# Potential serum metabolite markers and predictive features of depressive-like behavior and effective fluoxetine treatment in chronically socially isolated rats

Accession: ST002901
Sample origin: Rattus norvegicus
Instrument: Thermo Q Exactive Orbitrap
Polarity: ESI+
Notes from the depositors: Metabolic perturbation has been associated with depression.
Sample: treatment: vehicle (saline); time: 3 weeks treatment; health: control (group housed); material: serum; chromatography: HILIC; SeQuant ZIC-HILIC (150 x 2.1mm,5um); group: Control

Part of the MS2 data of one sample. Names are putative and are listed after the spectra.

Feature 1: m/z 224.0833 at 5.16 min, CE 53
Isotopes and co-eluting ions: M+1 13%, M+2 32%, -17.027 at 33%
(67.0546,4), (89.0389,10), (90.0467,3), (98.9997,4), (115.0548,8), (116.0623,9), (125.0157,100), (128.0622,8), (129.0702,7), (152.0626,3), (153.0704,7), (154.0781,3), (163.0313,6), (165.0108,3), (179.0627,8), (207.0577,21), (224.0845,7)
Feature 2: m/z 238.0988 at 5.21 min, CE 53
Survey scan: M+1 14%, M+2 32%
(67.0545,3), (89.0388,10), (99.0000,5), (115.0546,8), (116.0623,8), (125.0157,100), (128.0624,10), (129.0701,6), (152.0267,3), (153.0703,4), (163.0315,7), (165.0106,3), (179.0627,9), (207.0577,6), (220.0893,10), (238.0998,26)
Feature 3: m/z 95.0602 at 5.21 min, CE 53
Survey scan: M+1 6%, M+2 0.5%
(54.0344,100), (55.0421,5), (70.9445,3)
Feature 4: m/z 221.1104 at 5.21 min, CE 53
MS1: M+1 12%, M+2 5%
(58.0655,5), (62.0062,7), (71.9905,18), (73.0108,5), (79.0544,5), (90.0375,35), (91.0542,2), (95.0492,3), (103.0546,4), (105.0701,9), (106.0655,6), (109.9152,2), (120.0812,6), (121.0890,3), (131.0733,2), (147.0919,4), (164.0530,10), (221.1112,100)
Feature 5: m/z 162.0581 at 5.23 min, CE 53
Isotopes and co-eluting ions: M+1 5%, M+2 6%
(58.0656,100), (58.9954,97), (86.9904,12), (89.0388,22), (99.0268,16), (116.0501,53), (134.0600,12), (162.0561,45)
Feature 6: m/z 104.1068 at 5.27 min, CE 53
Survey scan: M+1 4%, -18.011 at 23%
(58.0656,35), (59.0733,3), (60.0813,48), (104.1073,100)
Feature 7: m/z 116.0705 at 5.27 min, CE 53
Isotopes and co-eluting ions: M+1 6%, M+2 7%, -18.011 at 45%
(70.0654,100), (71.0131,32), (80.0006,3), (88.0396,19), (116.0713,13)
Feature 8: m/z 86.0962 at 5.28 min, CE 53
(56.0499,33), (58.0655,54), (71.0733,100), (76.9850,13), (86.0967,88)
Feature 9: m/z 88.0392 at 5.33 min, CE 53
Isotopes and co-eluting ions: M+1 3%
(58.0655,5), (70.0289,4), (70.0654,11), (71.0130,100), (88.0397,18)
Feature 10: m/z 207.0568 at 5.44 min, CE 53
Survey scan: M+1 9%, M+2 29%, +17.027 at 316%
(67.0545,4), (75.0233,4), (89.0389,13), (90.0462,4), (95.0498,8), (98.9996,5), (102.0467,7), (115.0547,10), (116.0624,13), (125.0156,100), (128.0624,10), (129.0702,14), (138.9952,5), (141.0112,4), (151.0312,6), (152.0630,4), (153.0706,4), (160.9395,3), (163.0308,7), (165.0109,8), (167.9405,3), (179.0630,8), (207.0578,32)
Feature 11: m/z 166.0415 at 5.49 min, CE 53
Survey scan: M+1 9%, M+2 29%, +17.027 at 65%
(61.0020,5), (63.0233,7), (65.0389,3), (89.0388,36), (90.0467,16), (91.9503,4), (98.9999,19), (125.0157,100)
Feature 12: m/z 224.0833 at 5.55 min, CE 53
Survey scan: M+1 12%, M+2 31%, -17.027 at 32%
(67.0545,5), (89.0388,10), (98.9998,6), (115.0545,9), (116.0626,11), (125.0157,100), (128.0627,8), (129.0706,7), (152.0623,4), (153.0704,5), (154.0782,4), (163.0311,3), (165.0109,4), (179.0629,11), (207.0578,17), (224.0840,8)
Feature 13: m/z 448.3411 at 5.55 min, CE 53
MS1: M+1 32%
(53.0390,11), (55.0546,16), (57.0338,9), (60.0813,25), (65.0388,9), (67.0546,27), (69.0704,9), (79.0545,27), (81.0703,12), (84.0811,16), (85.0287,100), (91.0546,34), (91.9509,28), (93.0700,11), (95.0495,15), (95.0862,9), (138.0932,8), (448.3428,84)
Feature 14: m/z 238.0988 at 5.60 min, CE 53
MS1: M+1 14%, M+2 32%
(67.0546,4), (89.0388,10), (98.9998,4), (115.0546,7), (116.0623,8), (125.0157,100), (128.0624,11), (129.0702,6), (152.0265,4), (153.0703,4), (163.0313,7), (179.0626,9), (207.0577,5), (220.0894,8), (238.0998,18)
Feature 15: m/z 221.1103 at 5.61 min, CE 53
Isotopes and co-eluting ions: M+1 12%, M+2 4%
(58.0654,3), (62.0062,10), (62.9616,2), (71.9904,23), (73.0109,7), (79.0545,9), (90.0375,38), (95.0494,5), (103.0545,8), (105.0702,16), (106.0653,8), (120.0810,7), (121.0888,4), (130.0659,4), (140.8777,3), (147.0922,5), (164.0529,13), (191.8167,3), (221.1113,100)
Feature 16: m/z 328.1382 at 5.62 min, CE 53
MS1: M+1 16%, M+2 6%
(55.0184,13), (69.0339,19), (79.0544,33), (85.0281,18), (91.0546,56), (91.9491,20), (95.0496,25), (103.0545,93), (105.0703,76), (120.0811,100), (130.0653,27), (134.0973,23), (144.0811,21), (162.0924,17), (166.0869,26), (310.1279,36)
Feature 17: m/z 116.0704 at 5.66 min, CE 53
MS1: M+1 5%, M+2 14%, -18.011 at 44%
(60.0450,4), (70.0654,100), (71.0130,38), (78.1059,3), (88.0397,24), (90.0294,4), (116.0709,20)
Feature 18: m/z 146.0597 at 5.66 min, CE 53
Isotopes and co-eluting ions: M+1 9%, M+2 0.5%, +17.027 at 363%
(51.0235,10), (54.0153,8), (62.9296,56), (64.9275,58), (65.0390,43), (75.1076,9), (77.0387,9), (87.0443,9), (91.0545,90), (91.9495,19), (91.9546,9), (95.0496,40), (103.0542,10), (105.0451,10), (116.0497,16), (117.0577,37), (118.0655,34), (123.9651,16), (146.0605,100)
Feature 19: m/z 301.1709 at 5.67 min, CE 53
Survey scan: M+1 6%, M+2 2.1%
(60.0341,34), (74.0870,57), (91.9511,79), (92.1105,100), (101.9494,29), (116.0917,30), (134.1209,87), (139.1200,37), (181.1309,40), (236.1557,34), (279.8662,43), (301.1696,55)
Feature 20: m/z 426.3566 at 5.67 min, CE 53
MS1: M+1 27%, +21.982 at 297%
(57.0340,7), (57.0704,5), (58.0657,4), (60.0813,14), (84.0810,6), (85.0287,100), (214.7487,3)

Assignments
1 (224.0833): C12H14ClNO, [M+H]+: Norketamine or an isomer (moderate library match). NC1(c2ccccc2Cl)CCCCC1=O. (Benzenoids > Benzene and substituted derivatives).
Fragment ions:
  67.0546 C5H7+
  115.0548 C9H7+
  125.0157 C7H6Cl+ (C5H9NO lost)
  129.0702 C10H9+ (C2H6ClNO lost)
  163.0313 C10H8Cl+ (C2H7NO lost)
  165.0108 C9H6ClO+ (C3H9N lost)
  179.0627 C11H12Cl+ (CH3NO lost)
  207.0577 C12H12ClO+ (NH3 lost)
  224.0845 precursor
2 (238.0988): [M+H]+, C13H16ClNO, CNC1(c2ccccc2Cl)CCCCC1=O, Ketamine [level 2]. Belongs to Benzenoids > Benzene and substituted derivatives.
Fragment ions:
  67.0545 C5H7+
  89.0388 C7H5+
  99.0000 C5H4Cl+
  115.0546 C9H7+
  125.0157 C7H6Cl+ chlorobenzyl
  128.0624 C10H8+•
  129.0701 C10H9+
  152.0267 C8H7ClN+ (C5H10O lost)
  163.0315 C10H8Cl+ (C3H9NO lost)
  165.0106 C9H6ClO+ (C4H11N lost)
  238.0998 precursor
3 (95.0602): Composition C5H7N2+; not identified further.
Fragment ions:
  54.0344 C3H4N+ (C2H3N lost)
4 (221.1104): Xylazine, C12H16N2S, [M+H]+, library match (level 2). SMILES Cc1cccc(C)c1NC1=NCCCS1. (Benzenoids > Benzene and substituted derivatives).
Fragment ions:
  58.0655 C3H8N+
  62.0062 CH4NS+
  71.9905 C2H2NS+
  73.0108 C3H5S+
  90.0375 C3H8NS+
  103.0546 C8H7+
  105.0701 C8H9+
  106.0655 C7H8N+
  120.0812 C8H10N+
  147.0919 C9H11N2+ (C3H6S lost)
  164.0530 C9H10NS+ (C3H7N lost)
  221.1112 precursor
5 (162.0581): Likely formula C6H11NO2S ([M+H]+, ion C6H12NO2S+). Class: Carboxylic acids and derivatives.
Fragment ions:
  58.0656 C3H8N+
  58.9954 C2H3S+
  86.9904 C3H3OS+ (C3H9NO lost)
  99.0268 C5H7S+ (CH5NO2 lost)
Structure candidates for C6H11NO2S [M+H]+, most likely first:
  2-ethyl-1,3-thiazolidine-4-carboxylic acid, CCC1NC(C(=O)O)CS1, p=0.10
  CC1(C)NC(C(=O)O)CS1, p=0.09
  6-methylthiomorpholine-3-carboxylic acid, CC1CNC(C(=O)O)CS1, p=0.03
  none of these, p=0.78
6 (104.1068): C5H14NO, seen as [M]+; assigned to Choline, C[N+](C)(C)CCO. Class: Organonitrogen compounds.
Fragment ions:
  58.0656 C3H8N+ dimethyliminium
  60.0813 C3H10N+ protonated trimethylamine
  104.1073 precursor
Structure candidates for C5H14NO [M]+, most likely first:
  Choline, C[N+](C)(C)CCO, p=0.92
  none of these, p=0.08
7 (116.0705): Likely formula C5H9NO2 ([M+H]+, ion C5H10NO2+). Class: Carboxylic acids and derivatives.
Fragment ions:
  70.0654 C4H8N+ (CH2O2 lost)
  71.0131 C3H3O2+ (C2H7N lost)
  88.0396 C3H6NO2+ (C2H4 lost)
  116.0713 precursor
Structure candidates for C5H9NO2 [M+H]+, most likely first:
  Proline, O=C(O)C1CCCN1, p=0.41
  none of these, p=0.59
8 (86.0962): Composition C5H12N+; not identified further. Class: Organonitrogen compounds.
Fragment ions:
  56.0499 C3H6N+ (C2H6 lost)
  58.0655 C3H8N+ (C2H4 lost)
  86.0967 precursor
9 (88.0392): Composition C3H6NO2+; not identified further.
Fragment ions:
  70.0289 C3H4NO+ (H2O lost)
  71.0130 C3H3O2+ (NH3 lost)
  88.0397 precursor
10 (207.0568): Composition C12H12ClO+; not identified further.
Fragment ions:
  67.0545 C5H7+
  89.0389 C7H5+
  95.0498 C6H7O+
  98.9996 C5H4Cl+
  115.0547 C9H7+ (C3H5ClO lost)
  116.0624 C9H8+•
  125.0156 C7H6Cl+ (C5H6O lost)
  129.0702 C10H9+ (C2H3ClO lost)
  138.9952 C7H4ClO+ (C5H8 lost)
  141.0112 C7H6ClO+ (C5H6 lost)
  151.0312 C9H8Cl+ (C3H4O lost)
  153.0706 C12H9+ (H3ClO lost)
  163.0308 C10H8Cl+ (C2H4O lost)
  165.0109 C9H6ClO+ (C3H6 lost)
  179.0630 C11H12Cl+ (CO lost)
  207.0578 precursor
11 (166.0415): Composition C9H9ClN+; not identified further. Class: Benzene and substituted derivatives.
Fragment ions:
  63.0233 C5H3+
  89.0388 C7H5+ (C2H4ClN lost)
  90.0467 C7H6+•
  98.9999 C5H4Cl+ (C4H5N lost)
  125.0157 C7H6Cl+ (C2H3N lost)
12 (224.0833): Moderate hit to Norketamine, c1ccc(Cl)c(C2(N)CCCCC2=O)c1; C12H14ClNO as [M+H]+. The formula is firmer than the structure. Compound class: Benzenoids / Benzene and substituted derivatives.
Fragment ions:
  67.0545 C5H7+
  115.0545 C9H7+
  116.0626 C9H8+•
  125.0157 C7H6Cl+ (C5H9NO lost)
  129.0706 C10H9+ (C2H6ClNO lost)
  163.0311 C10H8Cl+ (C2H7NO lost)
  165.0109 C9H6ClO+ (C3H9N lost)
  179.0629 C11H12Cl+ (CH3NO lost)
  207.0578 C12H12ClO+ (NH3 lost)
  224.0840 precursor
13 (448.3411): Level 3: C27H45NO4 | [M+H]+ | CAR 20:4 or isomer. Belongs to acylcarnitine.
Fragment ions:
  55.0546 C4H7+
  57.0338 C3H5O+
  60.0813 C3H10N+
  67.0546 C5H7+
  69.0704 C5H9+
  79.0545 C6H7+
  81.0703 C6H9+
  84.0811 C5H10N+
  85.0287 C4H5O2+
  91.0546 C7H7+
  93.0700 C7H9+
  95.0862 C7H11+
  448.3428 precursor
14 (238.0988): Putatively Ketamine (C13H16ClNO, [M+H]+): CNC1(c2ccccc2Cl)CCCCC1=O. Class: Benzenoids > Benzene and substituted derivatives.
Fragment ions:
  67.0546 C5H7+
  89.0388 C7H5+
  98.9998 C5H4Cl+
  115.0546 C9H7+
  125.0157 C7H6Cl+ chlorobenzyl
  128.0624 C10H8+•
  129.0702 C10H9+
  152.0265 C8H7ClN+ (C5H10O lost)
  163.0313 C10H8Cl+ (C3H9NO lost)
  238.0998 precursor
15 (221.1103): [M+H]+, C12H16N2S, Cc1cccc(C)c1NC1=NCCCS1, Xylazine [level 2]. Class: Benzene and substituted derivatives.
Fragment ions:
  58.0654 C3H8N+
  62.0062 CH4NS+
  71.9904 C2H2NS+
  73.0109 C3H5S+
  90.0375 C3H8NS+
  103.0545 C8H7+
  105.0702 C8H9+
  106.0653 C7H8N+
  120.0810 C8H10N+
  121.0888 C8H11N+•
  130.0659 C9H8N+ (C3H9NS lost)
  147.0922 C9H11N2+ (C3H6S lost)
  164.0529 C9H10NS+ (C3H7N lost)
  221.1113 precursor
16 (328.1382): Likely formula C15H21NO7 ([M+H]+, ion C15H22NO7+).
Fragment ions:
  55.0184 C3H3O+
  69.0339 C4H5O+
  79.0544 C6H7+
  85.0281 C4H5O2+
  91.0546 C7H7+
  95.0496 C6H7O+
  103.0545 C8H7+
  105.0703 C8H9+
  120.0811 C8H10N+
  130.0653 C9H8N+
  134.0973 C9H12N+
  144.0811 C10H10N+
  162.0924 C10H12NO+
  166.0869 C9H12NO2+
Structure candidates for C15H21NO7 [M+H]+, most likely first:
  O=CC(NC(Cc1ccccc1)C(=O)O)C(O)C(O)C(O)CO, p=0.13
  O=C(O)C(Cc1ccccc1)NC1OC(CO)C(O)C(O)C1O (in silico), p=0.05
  none of these, p=0.82
17 (116.0704): Likely formula C5H9NO2 ([M+H]+, ion C5H10NO2+). Class: Carboxylic acids and derivatives.
Fragment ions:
  60.0450 C2H6NO+ (C3H4O lost)
  70.0654 C4H8N+ (CH2O2 lost)
  71.0130 C3H3O2+ (C2H7N lost)
  88.0397 C3H6NO2+ (C2H4 lost)
  116.0709 precursor
Structure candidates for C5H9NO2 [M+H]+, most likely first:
  Proline, O=C(O)C1CCCN1, p=0.41
  none of these, p=0.59
18 (146.0597): Composition C9H8NO+; not identified further.
Fragment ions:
  51.0235 C4H3+ (C5H5NO lost)
  65.0390 C5H5+ (C4H3NO lost)
  77.0387 C6H5+ (C3H3NO lost)
  91.0545 C7H7+ (C2HNO lost)
  103.0542 C8H7+ (HNCO lost)
  116.0497 C8H6N+ (CH2O lost)
  117.0577 C8H7N+•
  118.0655 C8H8N+ (CO lost)
  146.0605 precursor
19 (301.1709): Unassigned.
20 (426.3566): Composition C25H48NO4+; not identified further. Class: Fatty Acyls.
Fragment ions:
  57.0340 C3H5O+
  57.0704 C4H9+
  60.0813 C3H10N+
  84.0810 C5H10N+
  85.0287 C4H5O2+
